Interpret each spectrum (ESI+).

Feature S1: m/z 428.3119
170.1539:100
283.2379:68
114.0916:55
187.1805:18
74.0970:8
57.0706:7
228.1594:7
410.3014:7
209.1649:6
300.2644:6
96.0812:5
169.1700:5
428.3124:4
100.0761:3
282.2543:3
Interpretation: Ion C22H42N3O5+, likely [M+H]+ of C22H41N3O5; structure open. Confidence 0.98. Retention 5.0 min.
Assigned peaks: 57.0706 C4H9+; 74.0970 C4H12N+; 96.0812 C6H10N+; 114.0916 C6H12NO+; 169.1700 C10H21N2+; 170.1539 C10H20NO+; 187.1805 C10H23N2O+; 209.1649 C12H21N2O+; 228.1594 C12H22NO3+; 428.3124 precursor

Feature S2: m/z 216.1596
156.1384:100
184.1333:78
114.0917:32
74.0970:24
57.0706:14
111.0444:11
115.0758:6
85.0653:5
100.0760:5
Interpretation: Ion formula C11H22NO3+; adduct and structure open. Confidence 1.00. Retention 5.2 min.
Assigned peaks: 57.0706 C4H9+; 74.0970 C4H12N+; 85.0653 C5H9O+; 100.0760 C5H10NO+; 111.0444 C6H7O2+; 114.0917 C6H12NO+; 115.0758 C6H11O2+; 156.1384 C9H18NO+ loss of C2H4O2; 184.1333 C10H18NO2+ loss of CH4O

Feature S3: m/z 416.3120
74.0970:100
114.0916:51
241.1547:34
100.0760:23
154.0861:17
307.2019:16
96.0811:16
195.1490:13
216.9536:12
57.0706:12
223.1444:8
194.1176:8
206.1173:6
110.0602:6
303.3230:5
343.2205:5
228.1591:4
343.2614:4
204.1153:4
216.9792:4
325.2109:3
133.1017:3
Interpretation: Ion formula C21H42N3O5+; adduct and structure open. Another ion of the same compound would help confirm this. Confidence 0.95. Retention 5.5 min.
Assigned peaks: 57.0706 C4H9+; 74.0970 C4H12N+; 96.0811 C6H10N+; 100.0760 C5H10NO+; 110.0602 C6H8NO+; 114.0916 C6H12NO+; 154.0861 C8H12NO2+; 194.1176 C11H16NO2+; 195.1490 C11H19N2O+; 223.1444 C12H19N2O2+; 241.1547 C12H21N2O3+

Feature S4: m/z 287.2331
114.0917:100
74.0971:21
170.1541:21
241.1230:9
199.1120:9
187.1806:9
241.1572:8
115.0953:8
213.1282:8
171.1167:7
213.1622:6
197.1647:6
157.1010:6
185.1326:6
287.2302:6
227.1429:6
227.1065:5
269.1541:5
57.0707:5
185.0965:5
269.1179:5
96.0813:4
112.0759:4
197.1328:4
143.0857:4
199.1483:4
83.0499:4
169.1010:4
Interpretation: Ion formula C15H31N2O3+; adduct and structure open. Confidence 0.99. Retention 5.2 min.
Assigned peaks: 57.0707 C4H9+; 74.0971 C4H12N+; 83.0499 C5H7O+; 96.0813 C6H10N+; 112.0759 C6H10NO+; 114.0917 C6H12NO+; 143.0857 C11H11+; 157.1010 C12H13+; 170.1541 C10H20NO+; 187.1806 C10H23N2O+; 197.1647 C11H21N2O+ loss of C4H10O2

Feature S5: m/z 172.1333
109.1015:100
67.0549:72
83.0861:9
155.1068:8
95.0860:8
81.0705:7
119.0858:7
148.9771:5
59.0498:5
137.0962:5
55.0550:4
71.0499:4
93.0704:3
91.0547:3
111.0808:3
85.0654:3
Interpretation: Ion formula C9H18NO2+; adduct and structure open. Confidence 1.00. Retention 5.0 min.
Assigned peaks: 59.0498 C3H7O+; 67.0549 C5H7+; 81.0705 C6H9+ loss of C3H9NO2; 83.0861 C6H11+ loss of C3H7NO2; 95.0860 C7H11+ loss of C2H7NO2; 109.1015 C8H13+ loss of CH5NO2; 119.0858 C9H11+ loss of 2 H2O + NH3; 137.0962 C9H13O+ loss of H2O + NH3; 155.1068 C9H15O2+ loss of NH3

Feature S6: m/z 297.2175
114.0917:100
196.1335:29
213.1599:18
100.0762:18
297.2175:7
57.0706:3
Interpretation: Ion formula probably C16H29N2O3+. Another ion of the same compound would help confirm this. Confidence 0.83. Retention 5.2 min.
Assigned peaks: 100.0762 C5H10NO+; 114.0917 C6H12NO+; 196.1335 C11H18NO2+; 213.1599 C11H21N2O2+ loss of C5H8O; 297.2175 precursor

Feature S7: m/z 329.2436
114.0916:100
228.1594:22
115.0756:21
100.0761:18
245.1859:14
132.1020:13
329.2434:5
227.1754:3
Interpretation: Ion C17H33N2O4+, likely [M+H]+ of C17H32N2O4; structure open. Confidence 0.97. Retention 5.5 min.
Assigned peaks: 100.0761 C5H10NO+; 114.0916 C6H12NO+; 115.0756 C6H11O2+; 132.1020 C6H14NO2+; 228.1594 C12H22NO3+; 245.1859 C12H25N2O3+ loss of C5H8O; 329.2434 precursor
Structure candidates for C17H32N2O4 [M+H]+, most likely first: 0.10 CCCCC(=O)NCCCCCC(=O)NCCCCCC(=O)O (in silico); 0.05 CC(C)CC(=O)NCCCCCC(=O)NCCCCCC(=O)O (in silico); 0.85 something else

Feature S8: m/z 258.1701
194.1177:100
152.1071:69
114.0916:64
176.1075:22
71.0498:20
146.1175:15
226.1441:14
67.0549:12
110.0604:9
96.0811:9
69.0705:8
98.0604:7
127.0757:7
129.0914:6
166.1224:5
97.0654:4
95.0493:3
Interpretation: Ion formula C13H24NO4+; adduct and structure open. Confidence 0.96. Retention 5.4 min.
Assigned peaks: 67.0549 C5H7+; 69.0705 C5H9+; 71.0498 C4H7O+; 96.0811 C6H10N+; 98.0604 C5H8NO+; 110.0604 C6H8NO+; 114.0916 C6H12NO+; 127.0757 C7H11O2+; 129.0914 C7H13O2+; 146.1175 C7H16NO2+; 152.1071 C9H14NO+; 166.1224 C10H16NO+ loss of C3H8O3; 176.1075 C11H14NO+ loss of C2H10O3; 194.1177 C11H16NO2+ loss of C2H8O2; 226.1441 C12H20NO3+ loss of CH4O

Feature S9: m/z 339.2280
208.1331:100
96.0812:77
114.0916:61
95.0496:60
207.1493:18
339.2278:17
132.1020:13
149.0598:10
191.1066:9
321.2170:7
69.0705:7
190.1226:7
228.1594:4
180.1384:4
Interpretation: Ion C18H31N2O4+, likely [M+H]+ of C18H30N2O4; structure open. Confidence 0.90. Retention 5.4 min.
Assigned peaks: 69.0705 C5H9+; 95.0496 C6H7O+; 96.0812 C6H10N+; 114.0916 C6H12NO+; 132.1020 C6H14NO2+; 149.0598 C9H9O2+; 190.1226 C12H16NO+; 191.1066 C12H15O2+; 207.1493 C12H19N2O+; 208.1331 C12H18NO2+; 228.1594 C12H22NO3+; 339.2278 precursor

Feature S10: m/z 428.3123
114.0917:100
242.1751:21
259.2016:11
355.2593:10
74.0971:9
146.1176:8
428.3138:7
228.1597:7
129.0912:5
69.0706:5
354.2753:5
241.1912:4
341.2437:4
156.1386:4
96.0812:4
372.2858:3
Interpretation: Ion C22H42N3O5+, likely [M+H]+ of C22H41N3O5; structure open. Confidence 0.97. Retention 5.2 min.
Assigned peaks: 69.0706 C5H9+; 74.0971 C4H12N+; 114.0917 C6H12NO+; 129.0912 C7H13O2+; 146.1176 C7H16NO2+; 228.1597 C12H22NO3+; 241.1912 C13H25N2O2+; 242.1751 C13H24NO3+; 259.2016 C13H27N2O3+; 341.2437 C18H33N2O4+ loss of C4H9NO; 428.3138 precursor
Structure candidates for C22H41N3O5 [M+H]+, most likely first: 0.17 CCC(=O)NCCCCCC(=O)NCCCCCC(=O)NCCCCCC(=O)OC (in silico); 0.83 something else

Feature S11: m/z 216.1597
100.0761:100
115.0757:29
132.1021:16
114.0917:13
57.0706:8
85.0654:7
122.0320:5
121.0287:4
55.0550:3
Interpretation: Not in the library, but it fragments like Val-C5:0 (CCCCC(=O)NC(C(=O)O)C(C)C) offset by +14.0157 = +CH2. 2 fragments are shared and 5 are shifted. Formula C11H21NO3, [M+H]+. Reads as one more CH2 (methylated form or homolog). Retention 5.1 min.
Assigned peaks: 57.0706 C4H9+; 85.0654 C5H9O+; 100.0761 C5H10NO+; 114.0917 C6H12NO+; 115.0757 C6H11O2+; 132.1021 C6H14NO2+ loss of C5H8O

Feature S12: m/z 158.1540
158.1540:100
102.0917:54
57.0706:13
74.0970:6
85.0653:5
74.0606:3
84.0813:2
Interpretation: Ion C9H20NO+, likely [M+H]+ of C9H19NO; structure open. Confidence 0.95. Retention 5.8 min.
Assigned peaks: 57.0706 C4H9+; 74.0606 C3H8NO+ loss of C6H12; 74.0970 C4H12N+ loss of C5H8O; 85.0653 C5H9O+ loss of C4H11N; 102.0917 C5H12NO+ loss of C4H8; 158.1540 precursor

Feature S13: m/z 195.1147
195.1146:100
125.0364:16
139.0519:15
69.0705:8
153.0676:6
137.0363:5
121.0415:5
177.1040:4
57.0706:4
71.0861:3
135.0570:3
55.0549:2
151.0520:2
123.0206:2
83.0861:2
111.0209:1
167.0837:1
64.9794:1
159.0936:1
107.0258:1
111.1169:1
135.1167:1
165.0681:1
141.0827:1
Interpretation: Ion C8H20O3P+, likely [M+H]+ of C8H19O3P; structure open. Confidence 0.97. Retention 6.2 min.
Assigned peaks: 55.0549 C4H7+; 57.0706 C4H9+; 69.0705 C5H9+; 71.0861 C5H11+; 83.0861 C6H11+; 111.0209 C2H8O3P+ loss of C6H12; 111.1169 C8H15+ loss of H5O3P; 123.0206 C3H8O3P+ loss of C5H12; 125.0364 C3H10O3P+ loss of C5H10; 137.0363 C4H10O3P+ loss of C4H10; 139.0519 C4H12O3P+ loss of C4H8; 151.0520 C5H12O3P+ loss of C3H8; 153.0676 C5H14O3P+ loss of C3H6; 167.0837 C6H16O3P+ loss of C2H4; 195.1146 precursor
Structure candidates for C8H19O3P [M+H]+, most likely first: 0.27 Octylphosphonic acid, CCCCCCCCP(=O)(O)O; 0.73 something else

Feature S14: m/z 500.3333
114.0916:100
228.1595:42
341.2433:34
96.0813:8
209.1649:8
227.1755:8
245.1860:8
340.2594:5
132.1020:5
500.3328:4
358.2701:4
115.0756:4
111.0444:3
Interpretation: Ion C25H46N3O7+, likely [M+H]+ of C25H45N3O7; structure open. Likely class: Fatty Acyls. Confidence 0.99. Retention 5.0 min.
Assigned peaks: 96.0813 C6H10N+; 114.0916 C6H12NO+; 132.1020 C6H14NO2+; 209.1649 C12H21N2O+; 227.1755 C12H23N2O2+; 228.1595 C12H22NO3+; 245.1860 C12H25N2O3+; 500.3328 precursor
Structure candidates for C25H45N3O7 [M+H]+, most likely first: 0.13 COC(=O)CCCCC(=O)NCCCCCC(=O)NCCCCCC(=O)NCCCCCC(=O)O (in silico); 0.87 something else

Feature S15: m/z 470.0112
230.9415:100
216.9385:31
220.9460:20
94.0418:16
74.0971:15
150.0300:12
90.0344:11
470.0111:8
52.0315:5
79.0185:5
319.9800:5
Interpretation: Putatively Iodonitrotetrazolium (C19H13IN5O2, [M]+): O=[N+]([O-])c1ccc(-[n+]2nc(-c3ccccc3)nn2-c2ccc(I)cc2)cc1. Retention 6.6 min.

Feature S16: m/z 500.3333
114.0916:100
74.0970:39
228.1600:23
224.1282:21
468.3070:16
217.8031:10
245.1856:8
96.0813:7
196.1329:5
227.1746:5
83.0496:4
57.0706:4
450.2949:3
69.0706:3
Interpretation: Ion C25H46N3O7+, likely [M+H]+ of C25H45N3O7; structure open. Likely class: Fatty Acyls. Confidence 0.95. Retention 5.2 min.
Assigned peaks: 57.0706 C4H9+; 74.0970 C4H12N+; 83.0496 C5H7O+; 96.0813 C6H10N+; 114.0916 C6H12NO+; 196.1329 C11H18NO2+; 224.1282 C12H18NO3+; 228.1600 C12H22NO3+

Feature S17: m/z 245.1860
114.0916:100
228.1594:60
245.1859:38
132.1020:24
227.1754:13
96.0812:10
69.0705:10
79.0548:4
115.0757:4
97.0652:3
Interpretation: Ion formula C12H25N2O3+; adduct and structure open. Confidence 1.00. Retention 5.0 min.
Assigned peaks: 69.0705 C5H9+; 79.0548 C6H7+; 96.0812 C6H10N+; 114.0916 C6H12NO+; 115.0757 C6H11O2+; 132.1020 C6H14NO2+; 227.1754 C12H23N2O2+ loss of H2O; 228.1594 C12H22NO3+ loss of NH3; 245.1859 precursor

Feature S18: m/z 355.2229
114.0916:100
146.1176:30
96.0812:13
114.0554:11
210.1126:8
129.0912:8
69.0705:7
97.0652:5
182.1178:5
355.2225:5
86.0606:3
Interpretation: Ion formula C18H31N2O5+; adduct and structure open. Confidence 0.96. Retention 5.7 min.
Assigned peaks: 69.0705 C5H9+; 96.0812 C6H10N+; 97.0652 C6H9O+; 114.0554 C5H8NO2+; 114.0916 C6H12NO+; 129.0912 C7H13O2+; 146.1176 C7H16NO2+; 182.1178 C10H16NO2+; 210.1126 C11H16NO3+; 355.2225 precursor

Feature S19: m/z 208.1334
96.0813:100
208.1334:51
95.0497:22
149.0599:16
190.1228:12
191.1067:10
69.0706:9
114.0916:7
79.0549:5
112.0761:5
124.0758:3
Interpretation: Ion formula C12H18NO2+; adduct and structure open. Confidence 0.99. Retention 5.1 min.
Assigned peaks: 69.0706 C5H9+; 79.0549 C6H7+; 95.0497 C6H7O+; 96.0813 C6H10N+; 112.0761 C6H10NO+ loss of C6H8O; 114.0916 C6H12NO+ loss of C6H6O; 149.0599 C9H9O2+ loss of C3H9N; 190.1228 C12H16NO+ loss of H2O; 191.1067 C12H15O2+ loss of NH3; 208.1334 precursor

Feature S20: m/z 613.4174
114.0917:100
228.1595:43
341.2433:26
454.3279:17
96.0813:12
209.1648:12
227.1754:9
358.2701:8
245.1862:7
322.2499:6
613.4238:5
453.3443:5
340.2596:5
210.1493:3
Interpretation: Ion C31H57N4O8+, likely [M+H]+ of C31H56N4O8; structure open. Confidence 0.92. Retention 5.3 min.
Assigned peaks: 96.0813 C6H10N+; 114.0917 C6H12NO+; 209.1648 C12H21N2O+; 227.1754 C12H23N2O2+; 228.1595 C12H22NO3+; 245.1862 C12H25N2O3+; 322.2499 C18H32N3O2+; 454.3279 C24H44N3O5+; 613.4238 precursor

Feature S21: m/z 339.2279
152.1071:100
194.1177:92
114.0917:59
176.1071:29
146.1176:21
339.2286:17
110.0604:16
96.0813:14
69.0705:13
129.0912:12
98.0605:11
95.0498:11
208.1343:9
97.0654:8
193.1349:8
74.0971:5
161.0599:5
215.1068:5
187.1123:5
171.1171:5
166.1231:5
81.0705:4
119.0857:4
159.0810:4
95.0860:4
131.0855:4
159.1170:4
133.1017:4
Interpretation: Ion formula C18H31N2O4+; adduct and structure open. Confidence 0.99. Retention 5.6 min.
Assigned peaks: 69.0705 C5H9+; 74.0971 C4H12N+; 81.0705 C6H9+; 95.0498 C6H7O+; 95.0860 C7H11+; 96.0813 C6H10N+; 97.0654 C6H9O+; 98.0605 C5H8NO+; 110.0604 C6H8NO+; 114.0917 C6H12NO+; 119.0857 C9H11+; 129.0912 C7H13O2+; 131.0855 C10H11+; 133.1017 C10H13+; 146.1176 C7H16NO2+; 152.1071 C9H14NO+; 159.0810 C11H11O+; 159.1170 C12H15+; 161.0599 C10H9O2+; 166.1231 C10H16NO+; 171.1171 C13H15+; 176.1071 C11H14NO+; 193.1349 C11H17N2O+; 194.1177 C11H16NO2+; 208.1343 C12H18NO2+; 339.2286 precursor

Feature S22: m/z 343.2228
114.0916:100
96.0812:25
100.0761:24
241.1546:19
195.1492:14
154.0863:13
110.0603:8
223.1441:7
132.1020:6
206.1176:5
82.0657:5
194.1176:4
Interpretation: Ion C17H31N2O5+, likely [M+H]+ of C17H30N2O5; structure open. Confidence 0.93. Retention 5.5 min.
Assigned peaks: 82.0657 C5H8N+; 96.0812 C6H10N+; 100.0761 C5H10NO+; 110.0603 C6H8NO+; 114.0916 C6H12NO+; 132.1020 C6H14NO2+; 154.0863 C8H12NO2+; 194.1176 C11H16NO2+; 195.1492 C11H19N2O+; 223.1441 C12H19N2O2+; 241.1546 C12H21N2O3+

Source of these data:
Source given for the study: environmental samples
MS platform: Q Exactive HF
Preparation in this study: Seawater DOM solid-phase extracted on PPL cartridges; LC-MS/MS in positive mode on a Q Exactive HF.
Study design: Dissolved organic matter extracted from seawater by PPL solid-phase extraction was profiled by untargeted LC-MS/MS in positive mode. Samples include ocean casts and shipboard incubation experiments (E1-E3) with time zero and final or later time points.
Extract: PPL solid-phase extraction
Setting: incubation experiment E1
Method: LC-MS/MS positive mode, Q Exactive HF
Material: seawater dissolved organic matter
Project: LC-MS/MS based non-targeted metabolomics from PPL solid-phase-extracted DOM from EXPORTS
Keywords: DOM, LC-MS/MS
